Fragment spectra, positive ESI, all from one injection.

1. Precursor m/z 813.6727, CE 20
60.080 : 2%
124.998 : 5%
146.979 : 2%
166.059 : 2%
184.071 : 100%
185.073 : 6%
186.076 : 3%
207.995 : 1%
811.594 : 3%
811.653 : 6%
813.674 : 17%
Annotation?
Lipid SM 42:2;O2 (C47H93N2O6P, [M+H]+); chains and positions are not fixed. RT 965 s.
Peak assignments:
  184.071 C5H15NO4P+
  813.674 precursor

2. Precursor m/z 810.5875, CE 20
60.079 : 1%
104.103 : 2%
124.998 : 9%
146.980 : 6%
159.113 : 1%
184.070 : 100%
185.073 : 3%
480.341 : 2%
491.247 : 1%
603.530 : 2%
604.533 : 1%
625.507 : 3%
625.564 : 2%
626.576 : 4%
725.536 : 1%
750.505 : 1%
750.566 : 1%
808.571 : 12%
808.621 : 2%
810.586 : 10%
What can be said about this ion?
Likely formula C46H84NO8P ([M+H]+, ion C46H85NO8P+). Class: Glycerophospholipids. RT 966 s.
Peak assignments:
  124.998 C2H6O4P+
  184.070 C5H15NO4P+

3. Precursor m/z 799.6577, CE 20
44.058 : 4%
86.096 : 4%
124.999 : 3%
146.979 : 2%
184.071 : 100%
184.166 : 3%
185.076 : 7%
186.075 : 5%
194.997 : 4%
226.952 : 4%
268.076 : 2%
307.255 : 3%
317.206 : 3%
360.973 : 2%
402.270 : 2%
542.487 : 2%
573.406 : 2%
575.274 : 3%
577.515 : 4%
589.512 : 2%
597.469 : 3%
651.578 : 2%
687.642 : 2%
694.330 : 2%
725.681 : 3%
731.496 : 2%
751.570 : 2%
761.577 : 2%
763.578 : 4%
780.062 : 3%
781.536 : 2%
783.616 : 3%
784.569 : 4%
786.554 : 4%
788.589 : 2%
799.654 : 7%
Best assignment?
Lipid SM 41:2;O2 (C46H91N2O6P, [M+H]+); chains and positions are not fixed. RT 967 s.
Peak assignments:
  184.071 C5H15NO4P+

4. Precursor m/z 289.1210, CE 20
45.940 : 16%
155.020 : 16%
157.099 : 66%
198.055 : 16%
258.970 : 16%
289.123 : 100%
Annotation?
Unassigned. RT 967 s.

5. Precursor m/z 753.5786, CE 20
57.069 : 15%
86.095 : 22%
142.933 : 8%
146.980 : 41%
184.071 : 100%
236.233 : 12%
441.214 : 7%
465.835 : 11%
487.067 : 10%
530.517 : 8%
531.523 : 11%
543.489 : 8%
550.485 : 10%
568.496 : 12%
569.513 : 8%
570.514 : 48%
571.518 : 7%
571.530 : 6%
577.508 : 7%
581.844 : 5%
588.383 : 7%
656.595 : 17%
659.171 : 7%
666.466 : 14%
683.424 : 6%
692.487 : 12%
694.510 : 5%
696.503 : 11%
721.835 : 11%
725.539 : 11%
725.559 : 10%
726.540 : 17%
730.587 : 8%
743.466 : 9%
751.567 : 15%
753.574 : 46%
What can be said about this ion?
The ion is C41H83N2NaO6P+. Class: Sphingolipids. This ion alone may not settle the call. RT 968 s.
Peak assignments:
  57.069 C4H9+
  86.095 C5H12N+
  236.233 C14H31NNa+
  656.595 C41H79NNaO3+ (H4NO3P lost)
  694.510 C38H74NNaO6P+ (C3H9N lost)
  725.559 C39H79N2NaO6P+ (C2H4 lost)

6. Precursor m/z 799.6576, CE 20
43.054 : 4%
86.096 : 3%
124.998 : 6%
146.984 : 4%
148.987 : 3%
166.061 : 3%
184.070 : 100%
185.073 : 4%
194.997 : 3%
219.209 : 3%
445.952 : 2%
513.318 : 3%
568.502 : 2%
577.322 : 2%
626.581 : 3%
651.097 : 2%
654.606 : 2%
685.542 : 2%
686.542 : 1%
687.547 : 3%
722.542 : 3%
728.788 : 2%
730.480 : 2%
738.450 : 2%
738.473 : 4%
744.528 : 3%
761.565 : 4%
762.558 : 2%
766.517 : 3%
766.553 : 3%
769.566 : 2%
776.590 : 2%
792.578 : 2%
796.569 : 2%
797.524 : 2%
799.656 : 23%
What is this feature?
Lipid SM 41:2;O2 (C46H91N2O6P, [M+H]+); chains and positions are not fixed. RT 970 s.
Peak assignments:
  43.054 C3H7+
  184.070 C5H15NO4P+
  799.656 precursor

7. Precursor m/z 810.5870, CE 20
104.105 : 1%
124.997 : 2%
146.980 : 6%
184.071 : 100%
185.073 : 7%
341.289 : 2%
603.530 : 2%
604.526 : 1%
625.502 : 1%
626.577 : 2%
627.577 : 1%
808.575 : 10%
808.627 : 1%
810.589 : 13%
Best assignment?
Likely formula C46H84NO8P ([M+H]+, ion C46H85NO8P+). RT 970 s.
Peak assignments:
  184.071 C5H15NO4P+
  810.589 precursor

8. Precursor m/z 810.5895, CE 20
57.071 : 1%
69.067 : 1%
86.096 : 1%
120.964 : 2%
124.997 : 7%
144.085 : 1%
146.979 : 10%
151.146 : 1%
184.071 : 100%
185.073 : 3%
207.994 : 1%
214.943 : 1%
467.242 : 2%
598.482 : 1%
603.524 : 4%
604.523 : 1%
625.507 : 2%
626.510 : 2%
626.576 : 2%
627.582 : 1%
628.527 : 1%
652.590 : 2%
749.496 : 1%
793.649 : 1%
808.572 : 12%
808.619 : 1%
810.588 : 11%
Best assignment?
Likely formula C46H84NO8P ([M+H]+, ion C46H85NO8P+). Class: Glycerophospholipids. RT 972 s.
Peak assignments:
  184.071 C5H15NO4P+
  810.588 precursor

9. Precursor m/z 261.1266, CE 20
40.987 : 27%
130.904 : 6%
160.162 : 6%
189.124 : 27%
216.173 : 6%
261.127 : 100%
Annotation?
No annotation. RT 972 s.

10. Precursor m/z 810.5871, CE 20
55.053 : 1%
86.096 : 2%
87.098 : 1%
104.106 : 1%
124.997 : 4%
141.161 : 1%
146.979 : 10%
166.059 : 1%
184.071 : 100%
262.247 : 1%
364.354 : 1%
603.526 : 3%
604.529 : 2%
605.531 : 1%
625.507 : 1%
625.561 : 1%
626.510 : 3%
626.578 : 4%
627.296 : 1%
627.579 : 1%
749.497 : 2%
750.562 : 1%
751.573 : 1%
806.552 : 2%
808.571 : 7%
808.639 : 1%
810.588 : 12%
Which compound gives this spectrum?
Likely formula C46H84NO8P ([M+H]+, ion C46H85NO8P+). Class: Glycerophospholipids. RT 973 s.
Peak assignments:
  184.071 C5H15NO4P+
  810.588 precursor

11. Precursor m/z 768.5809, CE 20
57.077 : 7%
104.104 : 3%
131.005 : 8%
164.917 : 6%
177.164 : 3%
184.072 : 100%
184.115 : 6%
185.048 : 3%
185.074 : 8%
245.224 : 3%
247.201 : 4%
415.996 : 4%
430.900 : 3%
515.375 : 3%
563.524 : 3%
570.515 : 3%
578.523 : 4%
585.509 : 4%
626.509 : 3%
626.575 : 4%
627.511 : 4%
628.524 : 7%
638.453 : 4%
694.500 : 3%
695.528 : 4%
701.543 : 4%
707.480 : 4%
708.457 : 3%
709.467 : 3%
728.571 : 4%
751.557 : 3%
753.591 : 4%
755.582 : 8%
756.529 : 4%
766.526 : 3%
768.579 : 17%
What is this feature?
Level 3: PC O-36:4 | C44H82NO7P | [M+H]+. RT 973 s.
Peak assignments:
  184.072 C5H15NO4P+
  578.523 C33H73NO4P+
  628.524 C40H70NO4+
  638.453 C36H65NO6P+
  701.543 C40H78O7P+ (C4H5N lost)
  768.579 precursor

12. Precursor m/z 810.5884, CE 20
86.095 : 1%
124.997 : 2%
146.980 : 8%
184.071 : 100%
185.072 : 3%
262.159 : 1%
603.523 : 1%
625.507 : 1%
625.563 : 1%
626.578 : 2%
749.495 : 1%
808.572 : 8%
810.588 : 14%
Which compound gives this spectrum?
Likely formula C46H84NO8P ([M+H]+, ion C46H85NO8P+). Class: Glycerophospholipids. RT 973 s.
Peak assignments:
  184.071 C5H15NO4P+
  810.588 precursor

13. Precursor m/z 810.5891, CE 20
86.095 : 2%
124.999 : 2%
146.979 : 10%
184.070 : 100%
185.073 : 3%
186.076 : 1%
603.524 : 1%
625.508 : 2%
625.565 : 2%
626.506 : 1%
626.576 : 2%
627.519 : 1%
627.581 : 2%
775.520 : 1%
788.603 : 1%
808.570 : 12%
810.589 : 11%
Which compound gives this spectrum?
Likely formula C46H84NO8P ([M+H]+, ion C46H85NO8P+). Class: Glycerophospholipids. RT 974 s.
Peak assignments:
  184.070 C5H15NO4P+
  810.589 precursor

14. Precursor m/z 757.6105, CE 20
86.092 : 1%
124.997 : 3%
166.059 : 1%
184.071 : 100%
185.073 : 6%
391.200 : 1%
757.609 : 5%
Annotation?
Likely formula C43H85N2O6P ([M+H]+, ion C43H86N2O6P+). Class: Sphingolipids. RT 975 s.
Peak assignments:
  184.071 C5H15NO4P+
  757.609 precursor

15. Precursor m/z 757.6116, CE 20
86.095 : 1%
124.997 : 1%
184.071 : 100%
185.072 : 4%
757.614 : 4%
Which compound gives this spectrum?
Likely formula C43H85N2O6P ([M+H]+, ion C43H86N2O6P+). Class: Sphingolipids. RT 976 s.
Peak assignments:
  184.071 C5H15NO4P+
  757.614 precursor

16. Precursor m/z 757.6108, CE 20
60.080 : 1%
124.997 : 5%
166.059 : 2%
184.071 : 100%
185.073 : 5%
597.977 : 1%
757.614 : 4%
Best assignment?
Likely formula C43H85N2O6P ([M+H]+, ion C43H86N2O6P+). Class: Sphingolipids. RT 977 s.
Peak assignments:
  184.071 C5H15NO4P+
  757.614 precursor

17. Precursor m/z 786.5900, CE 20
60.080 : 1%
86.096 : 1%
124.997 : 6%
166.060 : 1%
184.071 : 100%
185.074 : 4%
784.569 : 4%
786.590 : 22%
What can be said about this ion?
The ion is C44H85NO8P+. Class: Glycerophospholipids. RT 977 s.
Peak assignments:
  124.997 C2H6O4P+
  184.071 C5H15NO4P+
  786.590 precursor

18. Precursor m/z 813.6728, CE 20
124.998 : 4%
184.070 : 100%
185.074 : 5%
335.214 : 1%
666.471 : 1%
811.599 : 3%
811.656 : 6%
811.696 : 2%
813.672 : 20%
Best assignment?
Lipid SM 42:2;O2 (C47H93N2O6P, [M+H]+); chains and positions are not fixed. RT 977 s.
Peak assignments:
  184.070 C5H15NO4P+
  813.672 precursor

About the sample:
Species: Homo sapiens
Acquired on: Bruker TIMS tof MS
Preparation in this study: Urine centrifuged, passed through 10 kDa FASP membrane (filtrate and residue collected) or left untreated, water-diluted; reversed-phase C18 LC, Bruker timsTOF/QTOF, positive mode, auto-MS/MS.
Extract: untreated raw urine
Material: urine
Sample: factor: Metabolite peak Area; sample source: Urine; chromatography: Reversed phase; Bruker Intensity Solo 1.8 C18-2 (2.1 × 100 mm 1.8 μm 90 Å)
Data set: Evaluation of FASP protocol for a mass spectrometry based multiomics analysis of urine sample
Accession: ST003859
